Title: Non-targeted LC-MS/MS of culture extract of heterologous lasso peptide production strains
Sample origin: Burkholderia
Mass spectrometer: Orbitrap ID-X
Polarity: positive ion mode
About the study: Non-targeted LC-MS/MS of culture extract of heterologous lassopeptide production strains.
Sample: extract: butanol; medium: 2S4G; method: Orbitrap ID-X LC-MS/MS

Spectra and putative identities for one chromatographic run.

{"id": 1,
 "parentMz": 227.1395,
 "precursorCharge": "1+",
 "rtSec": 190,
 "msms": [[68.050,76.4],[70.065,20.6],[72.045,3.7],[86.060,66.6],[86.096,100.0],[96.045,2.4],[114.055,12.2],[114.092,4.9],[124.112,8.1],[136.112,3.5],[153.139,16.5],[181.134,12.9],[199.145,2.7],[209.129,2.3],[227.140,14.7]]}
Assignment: Level 3: C11H18N2O3 | [M+H]+ | cyclo(L-Leu-L-4-Hyp) or isomer | C1(CC(C)C)NC(=O)C2CC(O)CN2C1=O. Compound class: Organic acids and derivatives > Carboxylic acids and derivatives.
Peak assignments: 227.140 = C11H19N2O3+ precursor; 199.145 = C10H19N2O2+ loss of CO; 181.134 = C10H17N2O+ loss of CH2O2; 153.139 = C9H17N2+ loss of C2H2O3; 136.112 = C9H14N+ loss of C2H5NO3; 114.092 = C6H12NO+; 114.055 = C5H8NO2+; 86.096 = C5H12N+; 86.060 = C4H8NO+; 68.050 = C4H6N+

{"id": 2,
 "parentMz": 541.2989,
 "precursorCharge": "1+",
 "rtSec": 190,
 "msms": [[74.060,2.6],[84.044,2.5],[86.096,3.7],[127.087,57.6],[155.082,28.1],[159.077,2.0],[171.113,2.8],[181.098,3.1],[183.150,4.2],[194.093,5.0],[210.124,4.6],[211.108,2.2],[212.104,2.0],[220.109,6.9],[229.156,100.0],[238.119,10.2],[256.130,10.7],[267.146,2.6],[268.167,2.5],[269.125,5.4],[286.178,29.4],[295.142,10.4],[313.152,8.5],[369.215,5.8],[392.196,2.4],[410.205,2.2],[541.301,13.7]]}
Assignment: C24H41N6O8+; most likely C24H40N6O8 as [M+H]+. No structure assigned. Estimated probability 0.99.
Peak assignments: 541.301 = C24H41N6O8+ precursor; 295.142 = C15H21NO5+•; 269.125 = C11H17N4O4+; 256.130 = C11H18N3O4+; 238.119 = C11H16N3O3+; 229.156 = C11H21N2O3+; 220.109 = C11H14N3O2+; 210.124 = C10H16N3O2+; 194.093 = C9H12N3O2+; 183.150 = C10H19N2O+; 155.082 = C7H11N2O2+; 127.087 = C6H11N2O+

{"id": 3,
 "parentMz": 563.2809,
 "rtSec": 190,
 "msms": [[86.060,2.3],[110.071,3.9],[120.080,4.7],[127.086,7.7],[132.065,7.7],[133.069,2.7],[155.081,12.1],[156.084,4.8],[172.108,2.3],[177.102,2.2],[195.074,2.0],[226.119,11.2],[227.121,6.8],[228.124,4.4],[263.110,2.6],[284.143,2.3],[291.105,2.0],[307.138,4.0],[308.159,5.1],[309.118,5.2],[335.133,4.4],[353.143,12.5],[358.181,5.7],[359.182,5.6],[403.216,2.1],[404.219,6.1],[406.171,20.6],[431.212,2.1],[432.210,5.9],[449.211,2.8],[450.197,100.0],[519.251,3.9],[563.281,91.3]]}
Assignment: Not annotated.

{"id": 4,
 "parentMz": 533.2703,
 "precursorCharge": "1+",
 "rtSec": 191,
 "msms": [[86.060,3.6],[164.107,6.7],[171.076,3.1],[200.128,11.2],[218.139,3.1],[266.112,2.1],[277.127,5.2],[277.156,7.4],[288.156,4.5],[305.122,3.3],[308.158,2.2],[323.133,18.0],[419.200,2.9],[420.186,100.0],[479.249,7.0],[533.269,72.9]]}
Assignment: C23H38N6NaO7+; most likely C23H38N6O7 as [M+Na]+. No structure assigned. Likely class: Polypeptides. Estimated probability 0.99.
Peak assignments: 533.269 = C23H38N6NaO7+ precursor; 420.186 = C17H27N5NaO6+; 323.133 = C12H20N4NaO5+; 288.156 = C12H22N3O5+; 200.128 = C10H18NO3+; 164.107 = C10H14NO+

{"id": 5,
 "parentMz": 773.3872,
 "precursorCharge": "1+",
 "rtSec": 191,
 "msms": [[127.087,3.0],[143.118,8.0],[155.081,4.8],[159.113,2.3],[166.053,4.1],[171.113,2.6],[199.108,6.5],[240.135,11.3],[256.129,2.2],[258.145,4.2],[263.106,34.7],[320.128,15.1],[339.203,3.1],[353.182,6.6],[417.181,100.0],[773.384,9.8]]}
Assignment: Not annotated.

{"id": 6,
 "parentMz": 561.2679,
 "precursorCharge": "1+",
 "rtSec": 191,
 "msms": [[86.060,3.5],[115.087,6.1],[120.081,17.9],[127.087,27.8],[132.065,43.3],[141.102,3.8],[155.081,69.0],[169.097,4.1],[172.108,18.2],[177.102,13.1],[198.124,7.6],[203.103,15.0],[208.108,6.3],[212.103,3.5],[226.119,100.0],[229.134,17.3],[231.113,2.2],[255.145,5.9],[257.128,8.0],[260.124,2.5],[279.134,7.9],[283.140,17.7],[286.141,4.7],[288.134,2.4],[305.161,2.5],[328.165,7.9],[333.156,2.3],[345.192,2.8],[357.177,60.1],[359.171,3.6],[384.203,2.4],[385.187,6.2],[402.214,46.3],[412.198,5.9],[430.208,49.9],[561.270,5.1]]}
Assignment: C26H37N6O8+; most likely C26H36N6O8 as [M+H]+. No structure assigned. Estimated probability 0.98.
Peak assignments: 561.270 = C26H37N6O8+ precursor; 430.208 = C21H28N5O5+; 357.177 = C15H25N4O6+; 328.165 = C18H22N3O3+; 286.141 = C12H20N3O5+; 283.140 = C12H19N4O4+; 279.134 = C14H19N2O4+; 257.128 = C15H17N2O2+; 255.145 = C11H19N4O3+; 229.134 = C14H17N2O+; 226.119 = C10H16N3O3+; 208.108 = C10H14N3O2+; 203.103 = C8H15N2O4+; 198.124 = C9H16N3O2+; 177.102 = C10H13N2O+; 172.108 = C7H14N3O2+; 169.097 = C8H13N2O2+; 155.081 = C7H11N2O2+; 132.065 = C5H10NO3+; 127.087 = C6H11N2O+; 120.081 = C8H10N+; 115.087 = C5H11N2O+

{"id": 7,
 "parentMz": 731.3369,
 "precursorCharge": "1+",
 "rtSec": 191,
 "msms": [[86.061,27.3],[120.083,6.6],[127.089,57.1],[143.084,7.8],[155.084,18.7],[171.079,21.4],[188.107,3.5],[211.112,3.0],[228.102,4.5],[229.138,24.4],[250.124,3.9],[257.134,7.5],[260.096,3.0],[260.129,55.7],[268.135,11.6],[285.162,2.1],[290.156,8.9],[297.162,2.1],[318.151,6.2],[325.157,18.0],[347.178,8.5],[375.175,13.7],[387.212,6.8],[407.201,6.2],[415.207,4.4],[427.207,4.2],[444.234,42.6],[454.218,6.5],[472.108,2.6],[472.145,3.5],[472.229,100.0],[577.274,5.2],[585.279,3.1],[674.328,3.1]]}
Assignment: No confident match or formula.

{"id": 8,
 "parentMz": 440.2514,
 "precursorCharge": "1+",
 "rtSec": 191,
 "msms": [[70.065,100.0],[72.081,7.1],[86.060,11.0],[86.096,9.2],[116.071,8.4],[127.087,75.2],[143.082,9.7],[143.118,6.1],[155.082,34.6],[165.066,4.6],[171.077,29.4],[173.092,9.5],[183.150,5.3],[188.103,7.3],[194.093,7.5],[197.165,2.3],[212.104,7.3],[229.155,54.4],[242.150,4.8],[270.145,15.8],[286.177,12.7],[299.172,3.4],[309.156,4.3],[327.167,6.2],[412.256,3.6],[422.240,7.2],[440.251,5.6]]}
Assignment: C20H34N5O6+; most likely C20H33N5O6 as [M+H]+. No structure assigned. Estimated probability 0.99.
Peak assignments: 440.251 = C20H34N5O6+ precursor; 422.240 = C20H32N5O5+ loss of H2O; 327.167 = C14H23N4O5+; 309.156 = C14H21N4O4+; 286.177 = C13H24N3O4+; 270.145 = C12H20N3O4+; 242.150 = C11H20N3O3+; 229.155 = C11H21N2O3+; 212.104 = C9H14N3O3+; 194.093 = C9H12N3O2+; 188.103 = C7H14N3O3+; 183.150 = C10H19N2O+; 173.092 = C7H13N2O3+; 171.077 = C7H11N2O3+; 165.066 = C8H9N2O2+; 155.082 = C7H11N2O2+; 143.118 = C7H15N2O+; 143.082 = C6H11N2O2+; 127.087 = C6H11N2O+; 116.071 = C5H10NO2+; 86.096 = C5H12N+; 86.060 = C4H8NO+; 72.081 = C4H10N+; 70.065 = C4H8N+

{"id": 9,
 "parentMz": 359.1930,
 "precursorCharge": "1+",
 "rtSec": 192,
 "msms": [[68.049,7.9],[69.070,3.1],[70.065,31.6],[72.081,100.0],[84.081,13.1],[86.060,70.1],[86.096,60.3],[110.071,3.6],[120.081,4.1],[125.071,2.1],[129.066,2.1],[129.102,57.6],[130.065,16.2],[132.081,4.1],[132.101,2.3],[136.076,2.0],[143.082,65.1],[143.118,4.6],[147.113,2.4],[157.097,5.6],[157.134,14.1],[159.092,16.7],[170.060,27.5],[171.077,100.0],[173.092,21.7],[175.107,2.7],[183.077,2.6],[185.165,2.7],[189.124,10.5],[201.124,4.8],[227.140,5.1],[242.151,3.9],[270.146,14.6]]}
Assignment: C15H27N4O6+; most likely C15H26N4O6 as [M+H]+. No structure assigned. Estimated probability 0.97.
Peak assignments: 270.146 = C12H20N3O4+ loss of C3H7NO2; 227.140 = C11H19N2O3+; 201.124 = C9H17N2O3+; 189.124 = C8H17N2O3+; 173.092 = C7H13N2O3+; 171.077 = C7H11N2O3+; 170.060 = C11H8NO+; 159.092 = C10H11N2+; 157.134 = C8H17N2O+; 157.097 = C7H13N2O2+; 143.118 = C7H15N2O+; 143.082 = C6H11N2O2+; 132.081 = C9H10N+; 130.065 = C9H8N+; 129.102 = C6H13N2O+; 120.081 = C8H10N+; 86.096 = C5H12N+; 86.060 = C4H8NO+; 84.081 = C5H10N+; 72.081 = C4H10N+; 70.065 = C4H8N+; 68.049 = C4H6N+

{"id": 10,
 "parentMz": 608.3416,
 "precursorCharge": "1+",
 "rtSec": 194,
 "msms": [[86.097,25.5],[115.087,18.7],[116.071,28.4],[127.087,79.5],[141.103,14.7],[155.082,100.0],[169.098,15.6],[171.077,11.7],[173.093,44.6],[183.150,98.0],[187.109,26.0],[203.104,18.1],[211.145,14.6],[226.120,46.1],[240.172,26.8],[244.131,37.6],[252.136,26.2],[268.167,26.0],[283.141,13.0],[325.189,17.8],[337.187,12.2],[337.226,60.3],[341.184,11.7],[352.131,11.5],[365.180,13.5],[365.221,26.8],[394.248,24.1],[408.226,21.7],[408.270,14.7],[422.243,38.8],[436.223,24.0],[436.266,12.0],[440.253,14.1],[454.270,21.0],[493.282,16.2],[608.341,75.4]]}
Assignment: C28H46N7O8+; most likely C28H45N7O8 as [M+H]+. No structure assigned. Estimated probability 0.92.
Peak assignments: 608.341 = C28H46N7O8+ precursor; 454.270 = C26H36N3O4+; 436.223 = C25H30N3O4+; 422.243 = C25H32N3O3+; 408.270 = C18H38N3O7+; 283.141 = C12H19N4O4+; 252.136 = C14H20O4+•; 244.131 = C11H14N7+; 226.120 = C12H18O4+•; 211.145 = C11H19N2O2+; 203.104 = C9H11N6+; 187.109 = C8H15N2O3+; 183.150 = C10H19N2O+; 173.093 = C7H13N2O3+; 171.077 = C7H11N2O3+; 169.098 = C8H13N2O2+; 155.082 = C7H11N2O2+; 141.103 = C7H13N2O+; 127.087 = C6H11N2O+; 116.071 = C5H10NO2+; 115.087 = C5H11N2O+; 86.097 = C5H12N+

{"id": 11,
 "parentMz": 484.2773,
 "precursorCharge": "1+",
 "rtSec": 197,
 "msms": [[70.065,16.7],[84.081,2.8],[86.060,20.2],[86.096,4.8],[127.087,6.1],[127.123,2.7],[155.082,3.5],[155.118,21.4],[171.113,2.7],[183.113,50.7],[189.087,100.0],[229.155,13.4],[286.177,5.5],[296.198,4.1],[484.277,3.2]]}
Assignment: C22H38N5O7+; most likely C22H37N5O7 as [M+H]+. No structure assigned. Estimated probability 0.96.
Peak assignments: 484.277 = C22H38N5O7+ precursor; 296.198 = C15H26N3O3+; 286.177 = C13H24N3O4+; 229.155 = C11H21N2O3+; 189.087 = C7H13N2O4+; 183.113 = C9H15N2O2+; 155.118 = C8H15N2O+; 127.087 = C6H11N2O+; 86.096 = C5H12N+; 86.060 = C4H8NO+; 70.065 = C4H8N+

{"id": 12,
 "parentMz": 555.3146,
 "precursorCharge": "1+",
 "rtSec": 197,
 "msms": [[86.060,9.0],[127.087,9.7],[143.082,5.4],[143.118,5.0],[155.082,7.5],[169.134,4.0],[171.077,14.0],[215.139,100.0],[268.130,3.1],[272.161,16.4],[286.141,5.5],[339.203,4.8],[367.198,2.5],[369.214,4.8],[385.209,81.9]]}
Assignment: C25H43N6O8+; most likely C25H42N6O8 as [M+H]+. No structure assigned. Estimated probability 0.98.
Peak assignments: 385.209 = C17H29N4O6+; 369.214 = C17H29N4O5+; 339.203 = C16H27N4O4+; 286.141 = C12H20N3O5+; 272.161 = C12H22N3O4+; 215.139 = C10H19N2O3+; 171.077 = C7H11N2O3+; 155.082 = C7H11N2O2+; 143.118 = C7H15N2O+; 143.082 = C6H11N2O2+; 127.087 = C6H11N2O+; 86.060 = C4H8NO+
